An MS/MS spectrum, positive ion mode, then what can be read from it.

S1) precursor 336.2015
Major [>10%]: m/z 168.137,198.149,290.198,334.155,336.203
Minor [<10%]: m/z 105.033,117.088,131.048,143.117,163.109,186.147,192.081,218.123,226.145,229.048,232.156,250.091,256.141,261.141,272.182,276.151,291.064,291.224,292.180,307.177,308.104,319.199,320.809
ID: No confident match or formula. tR 2.4 min.

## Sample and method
Acquired on: maXis
Study design: Skin swabs from people with psoriasis and healthy volunteers were sampled at several body sites (leg, arm, back, hand) to map skin molecules. The design compares psoriasis with healthy skin and includes swab blanks, buffer blanks and QC mixes.
Run type: blank
Project: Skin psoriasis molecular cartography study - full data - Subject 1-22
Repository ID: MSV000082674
